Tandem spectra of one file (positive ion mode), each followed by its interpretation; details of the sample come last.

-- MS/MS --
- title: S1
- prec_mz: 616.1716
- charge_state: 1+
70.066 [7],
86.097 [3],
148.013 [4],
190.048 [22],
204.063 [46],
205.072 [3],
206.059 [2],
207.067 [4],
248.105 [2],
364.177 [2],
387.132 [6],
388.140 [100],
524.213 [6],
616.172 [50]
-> Not annotated. Eluted at 533 s.

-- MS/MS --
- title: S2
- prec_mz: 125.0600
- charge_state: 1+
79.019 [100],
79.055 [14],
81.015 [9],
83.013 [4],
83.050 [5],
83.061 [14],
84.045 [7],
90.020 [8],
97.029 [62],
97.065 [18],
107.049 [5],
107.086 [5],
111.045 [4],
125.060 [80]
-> Ion formula C7H9O2+; adduct and structure open. Estimated probability 1.00. Eluted at 484 s.
Annotated peaks: 79.019 = C5H3O+ | 79.055 = C6H7+ | 83.050 = C5H7O+ | 97.029 = C5H5O2+ | 97.065 = C6H9O+ | 107.049 = C7H7O+ | 111.045 = C6H7O2+ | 125.060 = C7H9O2+ (precursor)

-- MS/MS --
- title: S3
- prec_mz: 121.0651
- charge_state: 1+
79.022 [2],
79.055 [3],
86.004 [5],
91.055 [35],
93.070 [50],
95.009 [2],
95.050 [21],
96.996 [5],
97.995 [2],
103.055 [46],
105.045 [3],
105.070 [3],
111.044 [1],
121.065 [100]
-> Ion formula C8H9O+; adduct and structure open. Likely class: Benzene and substituted derivatives. Estimated probability 1.00. Eluted at 473 s.
Annotated peaks: 79.055 = C6H7+ | 91.055 = C7H7+ | 93.070 = C7H9+ | 95.050 = C6H7O+ | 103.055 = C8H7+ | 121.065 = C8H9O+ (precursor)

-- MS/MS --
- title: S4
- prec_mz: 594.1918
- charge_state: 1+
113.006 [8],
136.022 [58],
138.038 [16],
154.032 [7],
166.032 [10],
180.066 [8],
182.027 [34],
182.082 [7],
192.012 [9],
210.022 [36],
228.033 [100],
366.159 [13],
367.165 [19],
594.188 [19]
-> No confident match or formula. Eluted at 507 s.

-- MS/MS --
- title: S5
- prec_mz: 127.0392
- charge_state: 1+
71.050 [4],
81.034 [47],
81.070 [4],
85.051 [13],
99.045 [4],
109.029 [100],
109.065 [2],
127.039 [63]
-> Ion formula C6H7O3+; adduct and structure open. May be an in-source fragment. Estimated probability 1.00. Eluted at 491 s.
Annotated peaks: 71.050 = C4H7O+ | 81.034 = C5H5O+ | 99.045 = C5H7O2+ | 109.029 = C6H5O2+ | 127.039 = C6H7O3+ (precursor)

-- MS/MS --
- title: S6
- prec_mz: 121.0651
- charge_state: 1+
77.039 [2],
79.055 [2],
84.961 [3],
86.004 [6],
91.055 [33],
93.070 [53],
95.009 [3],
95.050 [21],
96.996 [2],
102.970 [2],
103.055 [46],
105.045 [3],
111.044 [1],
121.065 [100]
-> Ion formula C8H9O+; adduct and structure open. Estimated probability 1.00. Eluted at 449 s.
Annotated peaks: 79.055 = C6H7+ | 91.055 = C7H7+ | 93.070 = C7H9+ | 95.050 = C6H7O+ | 103.055 = C8H7+ | 121.065 = C8H9O+ (precursor)

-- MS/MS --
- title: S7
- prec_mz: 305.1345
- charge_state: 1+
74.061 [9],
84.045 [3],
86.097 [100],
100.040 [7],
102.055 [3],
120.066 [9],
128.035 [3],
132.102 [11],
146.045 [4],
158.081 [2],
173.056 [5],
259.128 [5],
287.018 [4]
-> Ion C12H21N2O7+, likely [M+H]+ of C12H20N2O7; structure open. Likely class: Carboxylic acids and derivatives. Estimated probability 0.97. Eluted at 511 s.
Annotated peaks: 74.061 = C3H8NO+ | 86.097 = C5H12N+ | 100.040 = C4H6NO2+ | 120.066 = C4H10NO3+ | 132.102 = C6H14NO2+ | 173.056 = C6H9N2O4+

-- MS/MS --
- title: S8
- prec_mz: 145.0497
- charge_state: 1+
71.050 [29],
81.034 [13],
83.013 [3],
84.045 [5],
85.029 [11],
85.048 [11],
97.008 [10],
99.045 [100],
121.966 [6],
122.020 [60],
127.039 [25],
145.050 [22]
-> Ion formula C6H9O4+; adduct and structure open. Estimated probability 1.00. Eluted at 466 s.
Annotated peaks: 71.050 = C4H7O+ | 81.034 = C5H5O+ | 85.029 = C4H5O2+ | 99.045 = C5H7O2+ | 127.039 = C6H7O3+ | 145.050 = C6H9O4+ (precursor)

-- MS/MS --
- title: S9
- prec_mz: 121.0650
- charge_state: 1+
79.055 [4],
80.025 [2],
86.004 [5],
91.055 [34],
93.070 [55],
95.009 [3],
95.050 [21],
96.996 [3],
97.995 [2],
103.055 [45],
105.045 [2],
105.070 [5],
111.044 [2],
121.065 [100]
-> Ion formula C8H9O+; adduct and structure open. Likely class: Benzene and substituted derivatives. Estimated probability 1.00. Eluted at 497 s.
Annotated peaks: 79.055 = C6H7+ | 91.055 = C7H7+ | 93.070 = C7H9+ | 95.050 = C6H7O+ | 103.055 = C8H7+ | 121.065 = C8H9O+ (precursor)

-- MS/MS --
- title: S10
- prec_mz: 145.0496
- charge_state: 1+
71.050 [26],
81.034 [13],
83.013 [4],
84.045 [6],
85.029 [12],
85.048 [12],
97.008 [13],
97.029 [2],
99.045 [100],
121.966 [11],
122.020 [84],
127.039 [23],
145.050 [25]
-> Ion formula C6H9O4+; adduct and structure open. Estimated probability 1.00. Eluted at 490 s.
Annotated peaks: 71.050 = C4H7O+ | 81.034 = C5H5O+ | 83.013 = C4H3O2+ | 85.029 = C4H5O2+ | 99.045 = C5H7O2+ | 127.039 = C6H7O3+ | 145.050 = C6H9O4+ (precursor)

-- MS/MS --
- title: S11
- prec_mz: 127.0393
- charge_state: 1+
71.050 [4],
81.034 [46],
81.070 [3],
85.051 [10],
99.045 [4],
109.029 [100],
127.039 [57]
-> Ion formula C6H7O3+; adduct and structure open. May be an in-source fragment. Estimated probability 1.00. Eluted at 467 s.
Annotated peaks: 71.050 = C4H7O+ | 81.034 = C5H5O+ | 109.029 = C6H5O2+ | 127.039 = C6H7O3+ (precursor)

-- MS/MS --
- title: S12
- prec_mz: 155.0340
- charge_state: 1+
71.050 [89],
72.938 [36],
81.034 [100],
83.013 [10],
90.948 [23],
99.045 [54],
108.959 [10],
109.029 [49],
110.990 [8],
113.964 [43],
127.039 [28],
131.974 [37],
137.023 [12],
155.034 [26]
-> Tentative: patulin (C7H6O4, [M+H]+), O=C1C=C2C(=CCOC2O)O1, or a close isomer. Compound class: Organoheterocyclic compounds / Pyrans. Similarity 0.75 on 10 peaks. Eluted at 465 s.
Annotated peaks: 71.050 = C4H7O+ | 81.034 = C5H5O+ | 83.013 = C4H3O2+ | 99.045 = C5H7O2+ | 109.029 = C6H5O2+ | 127.039 = C6H7O3+ | 137.023 = C7H5O3+ | 155.034 = C7H7O4+ (precursor)

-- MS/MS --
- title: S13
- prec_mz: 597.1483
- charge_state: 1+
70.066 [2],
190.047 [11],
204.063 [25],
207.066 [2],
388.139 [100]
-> Not annotated. Eluted at 494 s.

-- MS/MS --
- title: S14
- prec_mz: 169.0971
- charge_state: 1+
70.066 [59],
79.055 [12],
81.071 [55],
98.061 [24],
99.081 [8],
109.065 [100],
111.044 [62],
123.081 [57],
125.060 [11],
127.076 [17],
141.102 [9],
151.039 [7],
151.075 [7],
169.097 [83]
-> Ion formula C8H13N2O2+; adduct and structure open. Estimated probability 0.99. Eluted at 469 s.
Annotated peaks: 70.066 = C4H8N+ | 79.055 = C6H7+ | 81.071 = C6H9+ | 98.061 = C5H8NO+ | 99.081 = C6H11O+ | 109.065 = C7H9O+ | 111.044 = C6H7O2+ | 125.060 = C7H9O2+ | 127.076 = C7H11O2+ | 141.102 = C7H13N2O+ | 169.097 = C8H13N2O2+ (precursor)

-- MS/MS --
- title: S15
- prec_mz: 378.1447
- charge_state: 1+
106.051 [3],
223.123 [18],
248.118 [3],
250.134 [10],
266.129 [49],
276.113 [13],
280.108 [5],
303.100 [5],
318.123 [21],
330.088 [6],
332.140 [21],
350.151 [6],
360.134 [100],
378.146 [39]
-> Ion C21H20N3O4+, likely [M+H]+ of C21H19N3O4; structure open. Estimated probability 0.87. Eluted at 523 s.
Annotated peaks: 223.123 = C15H15N2+ | 250.134 = C16H16N3+ | 266.129 = C16H16N3O+ | 276.113 = C17H14N3O+ | 280.108 = C16H14N3O2+ | 318.123 = C19H16N3O2+ | 330.088 = C19H12N3O3+ | 332.140 = C20H18N3O2+ | 350.151 = C20H20N3O3+ | 360.134 = C21H18N3O3+ | 378.146 = C21H20N3O4+ (precursor)

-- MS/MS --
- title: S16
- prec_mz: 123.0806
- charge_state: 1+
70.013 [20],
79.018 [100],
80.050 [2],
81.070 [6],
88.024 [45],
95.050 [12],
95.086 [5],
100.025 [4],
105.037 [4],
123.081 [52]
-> Ion C8H11O+, likely [M+H]+ of C8H10O; structure open. Estimated probability 0.96. Eluted at 516 s.
Annotated peaks: 79.018 = C5H3O+ | 81.070 = C6H9+ | 95.050 = C6H7O+ | 95.086 = C7H11+ | 123.081 = C8H11O+ (precursor)

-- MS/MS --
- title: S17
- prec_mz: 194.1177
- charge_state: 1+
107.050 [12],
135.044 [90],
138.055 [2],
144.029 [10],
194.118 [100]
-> Ion formula C11H16NO2+; adduct and structure open. Estimated probability 1.00. Eluted at 519 s.
Annotated peaks: 107.050 = C7H7O+ | 135.044 = C8H7O2+ | 194.118 = C11H16NO2+ (precursor)

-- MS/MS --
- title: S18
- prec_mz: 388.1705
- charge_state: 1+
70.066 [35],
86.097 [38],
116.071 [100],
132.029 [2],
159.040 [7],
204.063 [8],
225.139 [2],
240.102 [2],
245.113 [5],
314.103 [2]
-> Ion C16H26N3O8+, likely [M+H]+ of C16H25N3O8; structure open. Likely class: Carboxylic acids and derivatives. Estimated probability 0.99. Eluted at 520 s.
Annotated peaks: 70.066 = C4H8N+ | 86.097 = C5H12N+ | 116.071 = C5H10NO2+ | 159.040 = C5H7N2O4+ | 245.113 = C10H17N2O5+

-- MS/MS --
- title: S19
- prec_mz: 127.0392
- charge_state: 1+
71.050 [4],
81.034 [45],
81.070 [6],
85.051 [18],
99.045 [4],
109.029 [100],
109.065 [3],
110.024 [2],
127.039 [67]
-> Ion formula C6H7O3+; adduct and structure open. Estimated probability 1.00. Eluted at 516 s.
Annotated peaks: 71.050 = C4H7O+ | 81.034 = C5H5O+ | 99.045 = C5H7O2+ | 109.029 = C6H5O2+ | 127.039 = C6H7O3+ (precursor)

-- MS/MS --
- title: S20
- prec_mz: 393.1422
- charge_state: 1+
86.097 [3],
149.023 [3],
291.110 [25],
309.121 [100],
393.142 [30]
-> No confident match or formula. Eluted at 464 s.

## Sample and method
MS platform: Q Exactive
Study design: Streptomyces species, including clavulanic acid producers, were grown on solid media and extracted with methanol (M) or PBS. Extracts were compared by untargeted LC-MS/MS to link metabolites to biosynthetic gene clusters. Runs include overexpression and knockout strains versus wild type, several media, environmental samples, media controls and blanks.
Run type: blank
Study: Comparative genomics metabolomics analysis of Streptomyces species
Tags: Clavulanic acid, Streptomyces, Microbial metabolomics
